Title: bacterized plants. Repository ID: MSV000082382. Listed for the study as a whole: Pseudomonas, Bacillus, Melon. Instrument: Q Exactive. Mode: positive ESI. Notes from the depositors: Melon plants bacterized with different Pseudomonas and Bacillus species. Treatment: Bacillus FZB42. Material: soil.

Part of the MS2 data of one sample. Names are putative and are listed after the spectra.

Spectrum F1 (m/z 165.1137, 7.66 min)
83.061: 0.67 C4H7N2+ (loss of C4H6N2)
107.060: 0.09 C6H7N2+ (loss of C2H6N2)
123.092: 0.08 C7H11N2+ (loss of CH2N2)
124.076: 0.03
124.087: 0.21 C6H10N3+ (loss of C2H3N)
148.087: 0.58 C8H10N3+ (loss of NH3)
165.114: 1.00 C8H13N4+ precursor
Spectrum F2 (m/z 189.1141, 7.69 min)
106.905: 0.01
107.060: 0.02 C6H7N2+ (loss of C4H6N2)
131.061: 0.02 C8H7N2+ (loss of C2H6N2)
147.091: 0.03 C9H11N2+ (loss of CH2N2)
148.087: 0.13 C8H10N3+ (loss of C2H3N)
149.071: 0.04
149.095: 0.01
161.108: 0.01
162.103: 0.02 C9H12N3+ (loss of HCN)
172.087: 0.25 C10H10N3+ (loss of NH3)
189.114: 1.00 C10H13N4+ precursor
Spectrum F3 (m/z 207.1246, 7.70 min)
81.043: 0.03
83.061: 0.19 C4H7N2+
107.060: 0.16 C6H7N2+
108.081: 0.03 C7H10N+ (loss of C3H5N3O)
109.076: 0.03 C6H9N2+ (loss of C4H6N2O)
115.964: 0.10
121.076: 0.04 C7H9N2+ (loss of C3H6N2O)
123.092: 0.04 C7H11N2+ (loss of C3H4N2O)
124.087: 0.18 C6H10N3+ (loss of C4H5NO)
125.071: 0.07 C6H9N2O+ (loss of C4H6N2)
133.974: 0.03
147.091: 0.03 C9H11N2+ (loss of CH4N2O)
148.087: 0.61 C8H10N3+ (loss of C2H5NO)
148.112: 0.07
149.071: 0.16 C8H9N2O+ (loss of C2H6N2)
149.108: 0.04 C9H13N2+ (loss of CH2N2O)
162.102: 0.05 C9H12N3+ (loss of CH3NO)
164.082: 0.03 C8H10N3O+ (loss of C2H5N)
164.119: 0.04 C9H14N3+ (loss of HNCO)
165.114: 0.67 C8H13N4+ (loss of C2H2O)
165.139: 0.05
166.059: 0.03
166.097: 0.18 C8H12N3O+ (loss of C2H3N)
166.134: 0.03
167.081: 0.07
179.129: 0.04 C9H15N4+ (loss of CO)
189.114: 0.04 C10H13N4+ (loss of H2O)
190.097: 0.48 C10H12N3O+ (loss of NH3)
207.124: 1.00 C10H15N4O+ precursor
Spectrum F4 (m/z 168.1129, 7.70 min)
83.061: 0.09 C4H7N2+ (loss of C4H7NO)
85.076: 0.06 C4H9N2+ (loss of C4H5NO)
86.060: 0.35 C4H8NO+ (loss of C4H6N2)
97.076: 0.12 C5H9N2+ (loss of C3H5NO)
109.076: 1.00 C6H9N2+ (loss of C2H5NO)
110.060: 0.19 C6H8NO+ (loss of C2H6N2)
126.103: 0.30 C6H12N3+ (loss of C2H2O)
126.128: 0.06
127.087: 0.21 C6H11N2O+ (loss of C2H3N)
150.103: 0.14 C8H12N3+ (loss of H2O)
151.087: 0.07 C8H11N2O+ (loss of NH3)
168.113: 0.67 C8H14N3O+ precursor
Spectrum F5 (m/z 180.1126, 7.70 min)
80.049: 0.02 C5H6N+
81.045: 0.02 C4H5N2+ (loss of C5H9NO)
81.070: 0.02 C6H9+ (loss of C3H5N3O)
83.060: 0.02 C4H7N2+ (loss of C5H7NO)
96.081: 0.02 C6H10N+ (loss of C3H4N2O)
97.076: 0.14 C5H9N2+ (loss of C4H5NO)
98.060: 0.01 C5H8NO+ (loss of C4H6N2)
98.097: 0.04 C6H12N+ (loss of C3H2N2O)
109.076: 0.03 C6H9N2+ (loss of C3H5NO)
111.091: 0.02 C6H11N2+ (loss of C3H3NO)
113.963: 0.02
121.076: 0.14 C7H9N2+ (loss of C2H5NO)
122.061: 0.04 C7H8NO+ (loss of C2H6N2)
122.072: 0.06 C6H8N3+ (loss of C3H6O)
122.097: 0.03 C8H12N+ (loss of CH2N2O)
123.079: 0.02
124.087: 0.04 C6H10N3+ (loss of C3H4O)
125.082: 0.07
135.092: 0.05 C8H11N2+ (loss of CH3NO)
136.087: 0.03 C7H10N3+ (loss of C2H4O)
137.094: 0.04
137.106: 0.02 C8H13N2+ (loss of HNCO)
138.102: 0.33 C7H12N3+ (loss of C2H2O)
139.086: 0.09 C7H11N2O+ (loss of C2H3N)
139.097: 0.10
139.123: 0.04
152.118: 0.02 C8H14N3+ (loss of CO)
162.102: 0.09 C9H12N3+ (loss of H2O)
163.086: 0.08 C9H11N2O+ (loss of NH3)
163.098: 0.12
180.113: 1.00 C9H14N3O+ precursor
Spectrum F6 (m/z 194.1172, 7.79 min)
107.050: 0.05 C7H7O+ (loss of C4H9NO)
111.968: 0.15
129.979: 0.06
135.044: 0.69 C8H7O2+ (loss of C3H9N)
194.118: 1.00 C11H16NO2+ precursor

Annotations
F1 (165.1137): The ion is C8H13N4+.
F2 (189.1141): The ion is C10H13N4+.
F3 (207.1246): The ion is C10H15N4O+.
F4 (168.1129): Ion C8H14N3O+, likely [M+H]+ of C8H13N3O; structure open.
F5 (180.1126): Ion C9H14N3O+, likely [M+H]+ of C9H13N3O; structure open.
F6 (194.1172): The ion is C11H16NO2+.
Structure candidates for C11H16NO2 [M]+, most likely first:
(4-carboxyphenyl)methyl-trimethylazanium, C[N+](C)(C)Cc1ccc(C(=O)O)cc1, p=37%
other, p=63%
